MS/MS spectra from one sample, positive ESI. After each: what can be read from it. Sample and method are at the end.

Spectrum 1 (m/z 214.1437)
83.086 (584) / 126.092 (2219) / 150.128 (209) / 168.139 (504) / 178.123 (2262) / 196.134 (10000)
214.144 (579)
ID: Peaks explained: 196.134 C11H18NO2+, 178.123 C11H16NO+. The ion is C11H20NO3+. Confidence 1.00. Retention 13.4 min.

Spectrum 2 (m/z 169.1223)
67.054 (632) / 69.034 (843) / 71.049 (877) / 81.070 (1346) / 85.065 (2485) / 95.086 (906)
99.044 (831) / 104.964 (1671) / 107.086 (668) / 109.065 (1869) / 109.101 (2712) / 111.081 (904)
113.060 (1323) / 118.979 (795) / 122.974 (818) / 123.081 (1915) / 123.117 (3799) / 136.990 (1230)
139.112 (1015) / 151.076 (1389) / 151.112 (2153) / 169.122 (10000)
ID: Assigned ions: 151.112 C10H15O+, 123.117 C9H15+, 109.101 C8H13+, 85.065 C5H9O+. The ion is C10H17O2+. Confidence 1.00. Retention 13.5 min.

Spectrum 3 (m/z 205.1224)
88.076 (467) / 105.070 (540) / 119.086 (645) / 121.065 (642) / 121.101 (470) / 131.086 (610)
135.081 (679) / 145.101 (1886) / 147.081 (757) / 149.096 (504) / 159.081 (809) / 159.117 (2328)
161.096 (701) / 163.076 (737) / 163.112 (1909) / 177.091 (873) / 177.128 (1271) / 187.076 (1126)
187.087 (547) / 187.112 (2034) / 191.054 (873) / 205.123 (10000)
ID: Main product ions: 187.112 C13H15O+, 163.112 C11H15O+, 159.117 C12H15+, 145.101 C11H13+. The ion is C13H17O2+. Confidence 1.00. Retention 13.5 min.

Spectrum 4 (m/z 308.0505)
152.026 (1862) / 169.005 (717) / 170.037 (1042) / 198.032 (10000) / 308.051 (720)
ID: Fragment formulas: 198.032 C9H9ClNO2+, 170.037 C8H9ClNO+, 152.026 C8H7ClN+. [M+H]+ of C15H14ClNO2S: Clopidogrel carboxylic acid, O=C(O)C(c1ccccc1Cl)N1CCc2sccc2C1. Confidence 0.99. Retention 13.5 min.
Ranked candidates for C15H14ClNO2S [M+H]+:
  Clopidogrel carboxylic acid, O=C(O)C(c1ccccc1Cl)N1CCc2sccc2C1: 0.99
  something else: 0.01

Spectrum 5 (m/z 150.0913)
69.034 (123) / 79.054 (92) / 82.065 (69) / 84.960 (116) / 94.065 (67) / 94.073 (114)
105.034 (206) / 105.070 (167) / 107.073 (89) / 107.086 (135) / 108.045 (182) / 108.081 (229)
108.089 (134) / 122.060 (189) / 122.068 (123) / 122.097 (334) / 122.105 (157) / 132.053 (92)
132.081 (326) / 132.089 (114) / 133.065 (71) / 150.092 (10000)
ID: The ion is C9H12NO+. Confidence 0.96. Retention 13.5 min.

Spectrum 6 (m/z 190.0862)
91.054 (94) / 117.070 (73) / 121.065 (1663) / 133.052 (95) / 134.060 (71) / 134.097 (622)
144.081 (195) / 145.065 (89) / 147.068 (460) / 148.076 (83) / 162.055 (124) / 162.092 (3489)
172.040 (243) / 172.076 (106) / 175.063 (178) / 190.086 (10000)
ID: Main product ions: 162.092 C10H12NO+, 121.065 C8H9O+. The ion is C11H12NO2+. Confidence 1.00. Retention 13.5 min.

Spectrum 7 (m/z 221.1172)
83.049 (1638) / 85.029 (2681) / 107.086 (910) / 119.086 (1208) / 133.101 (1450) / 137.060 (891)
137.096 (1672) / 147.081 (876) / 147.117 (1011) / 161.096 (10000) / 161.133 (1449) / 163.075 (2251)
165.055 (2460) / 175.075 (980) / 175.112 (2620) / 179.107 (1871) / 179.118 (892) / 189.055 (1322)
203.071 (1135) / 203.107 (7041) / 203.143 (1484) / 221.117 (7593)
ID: The ion is C13H17O3+. Confidence 1.00. Retention 13.5 min.

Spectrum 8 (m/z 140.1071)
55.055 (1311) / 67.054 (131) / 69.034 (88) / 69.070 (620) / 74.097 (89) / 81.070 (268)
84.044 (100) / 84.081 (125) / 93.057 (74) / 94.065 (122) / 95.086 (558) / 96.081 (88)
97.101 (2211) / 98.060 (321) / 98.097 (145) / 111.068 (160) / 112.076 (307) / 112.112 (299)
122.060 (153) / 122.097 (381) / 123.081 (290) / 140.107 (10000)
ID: Main product ions: 97.101 C7H13+, 55.055 C4H7+. The ion is C8H14NO+. Confidence 1.00. Retention 13.6 min.

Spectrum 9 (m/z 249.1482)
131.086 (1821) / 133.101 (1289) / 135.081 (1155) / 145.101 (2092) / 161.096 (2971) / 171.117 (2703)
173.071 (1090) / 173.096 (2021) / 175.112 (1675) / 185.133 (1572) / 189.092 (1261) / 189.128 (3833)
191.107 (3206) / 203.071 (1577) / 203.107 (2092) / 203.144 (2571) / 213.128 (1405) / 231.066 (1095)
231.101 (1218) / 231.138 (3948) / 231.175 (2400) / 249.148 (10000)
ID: Fragment formulas: 231.138 C15H19O2+, 191.107 C12H15O2+, 189.128 C13H17O+. C15H21O3+; most likely C15H20O3 as [M+H]+. No structure assigned. Confidence 0.80. Retention 13.6 min.

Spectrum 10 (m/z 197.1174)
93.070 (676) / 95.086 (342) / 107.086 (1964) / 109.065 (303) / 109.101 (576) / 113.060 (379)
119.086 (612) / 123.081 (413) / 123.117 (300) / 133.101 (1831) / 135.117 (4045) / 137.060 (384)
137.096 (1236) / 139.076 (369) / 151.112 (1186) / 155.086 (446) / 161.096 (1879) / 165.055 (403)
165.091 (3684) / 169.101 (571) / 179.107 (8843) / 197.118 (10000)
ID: Peaks explained: 179.107 C11H15O2+, 135.117 C10H15+. The ion is C11H17O3+. Confidence 1.00. Retention 13.6 min.

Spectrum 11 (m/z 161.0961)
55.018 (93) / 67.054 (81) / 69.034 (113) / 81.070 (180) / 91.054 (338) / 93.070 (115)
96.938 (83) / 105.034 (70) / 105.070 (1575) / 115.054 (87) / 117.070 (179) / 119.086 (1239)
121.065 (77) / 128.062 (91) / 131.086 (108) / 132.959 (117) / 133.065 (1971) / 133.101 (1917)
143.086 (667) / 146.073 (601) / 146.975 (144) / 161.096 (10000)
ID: Fragment formulas: 143.086 C11H11+, 133.101 C10H13+, 133.065 C9H9O+, 119.086 C9H11+, 105.070 C8H9+, 91.054 C7H7+. The ion is C11H13O+. Confidence 0.99. Retention 13.6 min.

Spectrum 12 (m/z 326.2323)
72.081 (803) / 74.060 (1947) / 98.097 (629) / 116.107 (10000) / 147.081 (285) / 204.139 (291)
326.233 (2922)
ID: Fragment formulas: 116.107 C6H14NO+, 74.060 C3H8NO+. Neutral formula C18H31NO4 ([M+H]+); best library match Bisoprolol, SMILES CC(C)NCC(O)COc1ccc(COCCOC(C)C)cc1. Isomers are not excluded. Retention 13.7 min.

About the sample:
Mass spectrometer: Q Exactive HF
Setting: river, Luxembourg monitoring
Material: river surface water
Method: LC-HRMS Q Exactive HF, positive mode
Extract: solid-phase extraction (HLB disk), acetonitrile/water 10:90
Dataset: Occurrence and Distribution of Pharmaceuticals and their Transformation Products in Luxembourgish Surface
